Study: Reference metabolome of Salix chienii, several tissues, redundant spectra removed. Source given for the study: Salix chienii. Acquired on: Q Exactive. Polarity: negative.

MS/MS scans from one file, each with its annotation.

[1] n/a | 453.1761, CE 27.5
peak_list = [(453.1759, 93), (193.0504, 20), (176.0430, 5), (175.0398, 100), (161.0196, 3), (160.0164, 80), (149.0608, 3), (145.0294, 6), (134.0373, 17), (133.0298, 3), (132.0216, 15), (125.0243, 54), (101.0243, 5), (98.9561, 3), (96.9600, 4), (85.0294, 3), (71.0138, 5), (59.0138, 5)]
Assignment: Fragment formulas: 193.0504 C10H9O4-, 175.0398 C10H7O3-, 145.0294 C9H5O2-, 125.0243 C6H5O3-. C22H29O10-; most likely C22H30O10 as [M-H]-. No structure assigned.
Ranked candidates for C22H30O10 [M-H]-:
- COc1cc(C=CC(=O)OCC2OC(OC3CCCCC3O)C(O)C(O)C2O)ccc1O (in silico) 0.20
- none of these 0.80

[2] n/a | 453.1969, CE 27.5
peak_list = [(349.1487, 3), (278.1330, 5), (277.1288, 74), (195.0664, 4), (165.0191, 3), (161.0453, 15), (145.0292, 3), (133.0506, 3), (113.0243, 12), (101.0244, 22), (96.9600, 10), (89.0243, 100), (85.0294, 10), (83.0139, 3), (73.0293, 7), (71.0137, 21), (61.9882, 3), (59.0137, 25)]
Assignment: Assigned ions: 277.1288 C12H21O7-, 89.0243 C3H5O3-. Best formula C18H32O10 as [M+HCOO]-; not identified further.

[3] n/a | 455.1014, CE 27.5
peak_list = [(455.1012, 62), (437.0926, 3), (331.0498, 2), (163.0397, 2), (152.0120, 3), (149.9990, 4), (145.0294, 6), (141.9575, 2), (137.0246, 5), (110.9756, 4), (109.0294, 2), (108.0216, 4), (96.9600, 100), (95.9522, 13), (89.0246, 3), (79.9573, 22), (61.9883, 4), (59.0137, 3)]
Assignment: Main product ions: 145.0294 C9H5O2-, 137.0246 C7H5O3-, 96.9600 HO4S-. C20H23O10S-; most likely C20H24O10S as [M-H]-. No structure assigned.

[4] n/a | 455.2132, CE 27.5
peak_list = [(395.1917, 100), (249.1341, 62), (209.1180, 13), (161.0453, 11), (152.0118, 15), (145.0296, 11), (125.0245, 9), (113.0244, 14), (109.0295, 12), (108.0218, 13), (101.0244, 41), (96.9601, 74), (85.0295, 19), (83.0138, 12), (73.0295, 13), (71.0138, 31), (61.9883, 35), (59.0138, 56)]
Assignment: Fragments: 395.1917 C17H31O10-, 249.1341 C11H21O6-. Composition C19H35O12-; not identified further. Class: Fatty Acyls.

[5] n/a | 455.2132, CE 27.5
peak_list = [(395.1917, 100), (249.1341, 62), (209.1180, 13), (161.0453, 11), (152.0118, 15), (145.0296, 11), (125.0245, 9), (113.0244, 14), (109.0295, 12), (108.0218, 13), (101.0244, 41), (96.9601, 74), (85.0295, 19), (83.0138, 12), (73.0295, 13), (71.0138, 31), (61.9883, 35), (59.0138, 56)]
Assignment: Assigned ions: 395.1917 C17H31O10-, 249.1341 C11H21O6-, 101.0244 C4H5O3-, 85.0295 C4H5O2-, 71.0138 C3H3O2-, 59.0138 C2H3O2-. Composition C19H35O12-; not identified further.

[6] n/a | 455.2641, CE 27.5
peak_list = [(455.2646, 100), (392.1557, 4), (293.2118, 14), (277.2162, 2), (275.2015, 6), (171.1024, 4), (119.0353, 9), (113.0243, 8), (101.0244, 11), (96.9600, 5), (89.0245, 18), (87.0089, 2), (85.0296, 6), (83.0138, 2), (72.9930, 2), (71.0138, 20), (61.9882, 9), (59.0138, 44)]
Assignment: Fragments: 293.2118 C18H29O3-, 89.0245 C3H5O3-, 71.0138 C3H3O2-, 59.0138 C2H3O2-. Composition C24H39O8-; not identified further.

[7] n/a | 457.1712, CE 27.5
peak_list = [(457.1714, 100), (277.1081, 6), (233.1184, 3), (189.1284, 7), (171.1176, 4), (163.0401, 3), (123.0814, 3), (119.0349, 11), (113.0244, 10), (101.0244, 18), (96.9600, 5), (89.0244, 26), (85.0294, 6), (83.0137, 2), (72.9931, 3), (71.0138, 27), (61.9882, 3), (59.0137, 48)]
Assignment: Fragments: 71.0138 C3H3O2-, 59.0137 C2H3O2-. C21H29O11-; most likely C21H30O11 as [M-H]-. No structure assigned.

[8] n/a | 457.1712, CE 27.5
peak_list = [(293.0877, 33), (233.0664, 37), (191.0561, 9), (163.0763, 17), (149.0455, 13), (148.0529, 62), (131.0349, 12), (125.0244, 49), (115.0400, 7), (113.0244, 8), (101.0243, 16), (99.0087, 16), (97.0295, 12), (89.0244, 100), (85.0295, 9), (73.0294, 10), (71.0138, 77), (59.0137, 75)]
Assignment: Assigned ions: 125.0244 C6H5O3-, 89.0244 C3H5O3-, 71.0138 C3H3O2-, 59.0137 C2H3O2-. C21H29O11-; most likely C21H30O11 as [M-H]-. No structure assigned. Class: Organooxygen compounds.
Ranked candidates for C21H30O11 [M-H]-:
- 2-Methoxy-4-allylphenyl 6-O-apio-furanosyl-glucopyranoside, C=CCc1ccc(OC2OC(COC3OCC(O)(CO)C3O)C(O)C(O)C2O)c(OC)c1 0.46
- Gein, C=CCc1ccc(OC2OC(COC3OCC(O)C(O)C3O)C(O)C(O)C2O)c(OC)c1 0.05
- none of these 0.49

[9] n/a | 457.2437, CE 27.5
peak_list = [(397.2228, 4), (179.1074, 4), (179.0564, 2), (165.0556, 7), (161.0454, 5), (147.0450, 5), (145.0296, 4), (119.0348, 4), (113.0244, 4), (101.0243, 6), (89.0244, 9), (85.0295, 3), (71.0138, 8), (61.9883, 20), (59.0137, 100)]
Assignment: Fragment formulas: 89.0244 C3H5O3-, 71.0138 C3H3O2-, 59.0137 C2H3O2-. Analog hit: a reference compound | CC1=CC2C(CC1OC1OC(CO)C(O)C(O)C1O)C(C)CC(=O)C2C(C)C | [M+HCOO]- | delta +14.0157 | +CH2. Formula C22H36O7, [M+HCOO]-. Probably one more CH2 (methylated form or homolog); the site is not known. Treat the relationship as a lead only.

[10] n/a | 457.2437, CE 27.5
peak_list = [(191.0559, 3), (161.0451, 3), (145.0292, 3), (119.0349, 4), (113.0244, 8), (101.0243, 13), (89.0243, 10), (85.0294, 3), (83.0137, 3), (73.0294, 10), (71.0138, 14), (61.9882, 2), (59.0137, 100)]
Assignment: Main product ions: 71.0138 C3H3O2-, 59.0137 C2H3O2-. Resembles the [M+HCOO]- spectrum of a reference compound (CC1=CC2C(CC1OC1OC(CO)C(O)C(O)C1O)C(C)CC(=O)C2C(C)C, m/z 443.2287); the precursor differs by +CH2. Ion C23H37O9-, neutral C22H36O7. Probably one more CH2 (methylated form or homolog); the site is not known. The link is tentative.

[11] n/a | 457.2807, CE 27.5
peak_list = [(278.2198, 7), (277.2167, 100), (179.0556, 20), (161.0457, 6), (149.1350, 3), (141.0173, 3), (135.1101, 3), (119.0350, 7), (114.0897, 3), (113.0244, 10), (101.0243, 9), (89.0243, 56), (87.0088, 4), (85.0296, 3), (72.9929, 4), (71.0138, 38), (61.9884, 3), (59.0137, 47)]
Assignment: Peaks explained: 277.2167 C18H29O2-, 89.0243 C3H5O3-. Ion formula probably C24H41O8-. Class: Fatty Acyls.

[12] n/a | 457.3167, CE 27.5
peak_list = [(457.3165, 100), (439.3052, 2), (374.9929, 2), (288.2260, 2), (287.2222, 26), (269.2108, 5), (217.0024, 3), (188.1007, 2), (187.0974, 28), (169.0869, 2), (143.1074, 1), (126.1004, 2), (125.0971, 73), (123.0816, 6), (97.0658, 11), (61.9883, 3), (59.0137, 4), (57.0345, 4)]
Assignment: Peaks explained: 287.2222 C16H31O4-, 187.0974 C9H15O4-, 125.0971 C8H13O-. C25H45O7-; most likely C25H46O7 as [M-H]-. No structure assigned.

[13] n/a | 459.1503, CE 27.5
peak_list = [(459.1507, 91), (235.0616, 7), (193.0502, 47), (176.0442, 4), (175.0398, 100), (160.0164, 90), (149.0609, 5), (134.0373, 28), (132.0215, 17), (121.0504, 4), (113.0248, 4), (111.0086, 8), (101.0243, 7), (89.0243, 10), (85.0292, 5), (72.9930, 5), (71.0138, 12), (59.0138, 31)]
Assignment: Fragment formulas: 193.0502 C10H9O4-, 175.0398 C10H7O3-. C20H27O12-; most likely C20H28O12 as [M-H]-. No structure assigned.
Ranked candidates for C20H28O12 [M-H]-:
- COc1cc(C=CC(=O)OCC2OC(OCC(O)C(O)CO)C(O)C(O)C2O)ccc1O (in silico) 0.19
- none of these 0.81

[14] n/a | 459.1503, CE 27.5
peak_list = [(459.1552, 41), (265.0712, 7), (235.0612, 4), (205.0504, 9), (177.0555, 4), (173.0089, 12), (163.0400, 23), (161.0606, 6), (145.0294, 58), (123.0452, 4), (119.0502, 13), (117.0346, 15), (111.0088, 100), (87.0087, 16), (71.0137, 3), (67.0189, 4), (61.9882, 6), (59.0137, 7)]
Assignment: Fragments: 163.0400 C9H7O3-, 145.0294 C9H5O2-, 111.0088 C5H3O3-. C20H27O12-; most likely C20H28O12 as [M-H]-. No structure assigned.
Ranked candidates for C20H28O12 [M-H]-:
- O=C(C=Cc1ccc(O)cc1)OCC1OC(OCC(O)C(O)C(O)CO)C(O)C(O)C1O (in silico) 0.23
- none of these 0.77

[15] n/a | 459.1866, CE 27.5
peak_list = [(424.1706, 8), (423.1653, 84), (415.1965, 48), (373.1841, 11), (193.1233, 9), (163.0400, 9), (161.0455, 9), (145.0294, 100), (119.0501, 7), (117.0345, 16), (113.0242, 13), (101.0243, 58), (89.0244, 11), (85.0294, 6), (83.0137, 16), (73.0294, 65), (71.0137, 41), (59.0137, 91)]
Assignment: Peaks explained: 423.1653 C21H27O9-, 415.1965 C20H31O9-, 145.0294 C9H5O2-, 101.0243 C4H5O3-, 73.0294 C3H5O2-, 59.0137 C2H3O2-. C21H31O11-; most likely C21H32O11 as [M-H]-. No structure assigned.

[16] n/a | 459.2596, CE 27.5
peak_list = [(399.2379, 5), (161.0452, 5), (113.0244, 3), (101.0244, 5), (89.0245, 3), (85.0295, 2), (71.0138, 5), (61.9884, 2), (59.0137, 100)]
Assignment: Fragment formulas: 399.2379 C21H35O7-, 59.0137 C2H3O2-. Composition C23H39O9-; not identified further.

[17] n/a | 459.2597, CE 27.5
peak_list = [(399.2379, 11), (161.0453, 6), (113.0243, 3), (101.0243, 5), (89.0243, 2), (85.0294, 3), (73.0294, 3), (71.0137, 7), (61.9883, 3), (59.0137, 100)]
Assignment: Composition C23H39O9-; not identified further.

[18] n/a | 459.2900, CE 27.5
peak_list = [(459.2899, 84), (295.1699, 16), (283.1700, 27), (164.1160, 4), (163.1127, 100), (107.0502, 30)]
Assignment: Assigned ions: 283.1700 C19H23O2-, 163.1127 C11H15O-, 107.0502 C7H7O-. C31H39O3-; most likely C31H40O3 as [M-H]-. No structure assigned. Class: Benzene and substituted derivatives.
Ranked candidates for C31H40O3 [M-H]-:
- Cc1cc(Cc2cc(C)cc(C(C)(C)C)c2O)c(O)c(Cc2cc(C)cc(C(C)(C)C)c2O)c1 0.48
- CCCCc1cc(C)cc(Cc2cc(C)cc(Cc3cc(C)cc(CCCC)c3O)c2O)c1O 0.05
- none of these 0.47

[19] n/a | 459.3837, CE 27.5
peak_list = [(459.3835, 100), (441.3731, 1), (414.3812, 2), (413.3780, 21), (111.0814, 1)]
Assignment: Fragments: 413.3780 C29H49O-, 111.0814 C7H11O-. Composition C30H51O3-; not identified further.

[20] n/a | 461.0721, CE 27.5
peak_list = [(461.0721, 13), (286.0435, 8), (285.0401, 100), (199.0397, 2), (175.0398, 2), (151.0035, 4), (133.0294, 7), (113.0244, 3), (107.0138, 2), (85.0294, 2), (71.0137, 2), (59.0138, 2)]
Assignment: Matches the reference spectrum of Luteolin 7-glucuronide. Formula C21H18O12, ion [M-H]-, structure O=C(O)C1OC(Oc2cc(O)c3c(=O)cc(-c4ccc(O)c(O)c4)oc3c2)C(O)C(O)C1O. Could also be Luteolin 3'-o-glucuronide (O=C(O)C1OC(Oc2cc(-c3cc(=O)c4c(O)cc(O)cc4o3)ccc2O)C(O)C(O)C1O). Class: Flavonoids.

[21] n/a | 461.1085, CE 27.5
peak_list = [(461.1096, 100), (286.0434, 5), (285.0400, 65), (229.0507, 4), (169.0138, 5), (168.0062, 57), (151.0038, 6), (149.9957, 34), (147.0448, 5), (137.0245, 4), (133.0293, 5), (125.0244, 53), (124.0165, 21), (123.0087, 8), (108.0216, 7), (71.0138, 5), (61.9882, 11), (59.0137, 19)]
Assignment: Fragments: 285.0400 C15H9O6-, 147.0448 C9H7O2-, 133.0293 C8H5O2-, 125.0244 C6H5O3-, 71.0138 C3H3O2-, 59.0137 C2H3O2-. Composition C22H21O11-; not identified further.

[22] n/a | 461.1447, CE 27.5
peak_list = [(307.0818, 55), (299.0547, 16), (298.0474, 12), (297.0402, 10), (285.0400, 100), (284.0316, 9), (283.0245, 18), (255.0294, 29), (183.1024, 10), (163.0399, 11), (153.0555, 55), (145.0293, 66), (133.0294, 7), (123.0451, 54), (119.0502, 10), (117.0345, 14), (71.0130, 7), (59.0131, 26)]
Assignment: Assigned ions: 285.0400 C15H9O6-, 145.0293 C9H5O2-. Composition C23H25O10-; not identified further. Class: Cinnamic acids and derivatives.

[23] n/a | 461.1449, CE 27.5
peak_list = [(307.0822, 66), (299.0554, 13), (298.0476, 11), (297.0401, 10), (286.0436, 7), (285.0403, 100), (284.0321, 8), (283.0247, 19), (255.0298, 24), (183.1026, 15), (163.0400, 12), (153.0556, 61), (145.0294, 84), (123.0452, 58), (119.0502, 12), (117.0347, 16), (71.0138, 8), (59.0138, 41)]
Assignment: Main product ions: 307.0822 C15H15O7-, 285.0403 C15H9O6-, 153.0556 C8H9O3-, 145.0294 C9H5O2-, 123.0452 C7H7O2-, 59.0138 C2H3O2-. Composition C23H25O10-; not identified further.

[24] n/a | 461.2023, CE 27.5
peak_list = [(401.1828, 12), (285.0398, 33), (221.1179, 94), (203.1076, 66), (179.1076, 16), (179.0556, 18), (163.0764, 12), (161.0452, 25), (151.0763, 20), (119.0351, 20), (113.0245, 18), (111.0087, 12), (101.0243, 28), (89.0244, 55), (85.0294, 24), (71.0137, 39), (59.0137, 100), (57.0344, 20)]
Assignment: Main product ions: 221.1179 C13H17O3-, 59.0137 C2H3O2-. Composition C21H33O11-; not identified further.

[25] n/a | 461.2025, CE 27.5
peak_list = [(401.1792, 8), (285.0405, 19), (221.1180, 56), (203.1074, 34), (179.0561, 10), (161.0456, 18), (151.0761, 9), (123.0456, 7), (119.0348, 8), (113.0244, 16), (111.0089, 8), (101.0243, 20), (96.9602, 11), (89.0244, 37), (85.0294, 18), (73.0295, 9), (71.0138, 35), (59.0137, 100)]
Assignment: Main product ions: 221.1180 C13H17O3-, 89.0244 C3H5O3-, 71.0138 C3H3O2-, 59.0137 C2H3O2-. C21H33O11-; most likely C19H30O9 as [M+CH3COO]-. No structure assigned.

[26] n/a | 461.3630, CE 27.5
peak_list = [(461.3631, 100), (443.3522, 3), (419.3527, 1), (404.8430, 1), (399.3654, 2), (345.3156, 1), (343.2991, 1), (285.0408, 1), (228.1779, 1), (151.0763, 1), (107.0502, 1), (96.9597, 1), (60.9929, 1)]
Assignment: C29H49O4-; most likely C29H50O4 as [M-H]-. No structure assigned.
Ranked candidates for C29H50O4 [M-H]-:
- CCC(CCC(C)C1CCC2C3C(CCC12C)C1(C)CCC(O)CC1(O)C3C(=O)O)C(C)C (in silico) 0.12
- none of these 0.88

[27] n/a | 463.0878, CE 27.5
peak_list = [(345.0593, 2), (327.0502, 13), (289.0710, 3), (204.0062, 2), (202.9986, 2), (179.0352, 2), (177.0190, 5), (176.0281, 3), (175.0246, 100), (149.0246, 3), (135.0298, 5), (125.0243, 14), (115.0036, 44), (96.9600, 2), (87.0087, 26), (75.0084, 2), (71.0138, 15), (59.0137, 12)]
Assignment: C21H19O12-; most likely C21H20O12 as [M-H]-. No structure assigned.

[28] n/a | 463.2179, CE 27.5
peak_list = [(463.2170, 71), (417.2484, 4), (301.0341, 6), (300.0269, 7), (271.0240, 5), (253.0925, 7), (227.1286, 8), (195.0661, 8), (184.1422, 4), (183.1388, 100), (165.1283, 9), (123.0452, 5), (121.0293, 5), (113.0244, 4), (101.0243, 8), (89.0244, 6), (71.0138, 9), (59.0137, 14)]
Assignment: Fragment formulas: 227.1286 C12H19O4-, 183.1388 C11H19O2-, 165.1283 C11H17O-, 101.0243 C4H5O3-, 71.0138 C3H3O2-, 59.0137 C2H3O2-. C21H35O11-; most likely C21H36O11 as [M-H]-. No structure assigned.

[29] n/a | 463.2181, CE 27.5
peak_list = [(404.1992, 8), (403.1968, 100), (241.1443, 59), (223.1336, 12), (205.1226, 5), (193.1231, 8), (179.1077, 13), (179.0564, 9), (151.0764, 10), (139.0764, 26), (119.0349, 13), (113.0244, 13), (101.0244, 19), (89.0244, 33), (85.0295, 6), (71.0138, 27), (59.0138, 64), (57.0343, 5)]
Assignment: Main product ions: 403.1968 C19H31O9-, 241.1443 C13H21O4-, 89.0244 C3H5O3-, 59.0138 C2H3O2-. Composition C21H35O11-; not identified further.
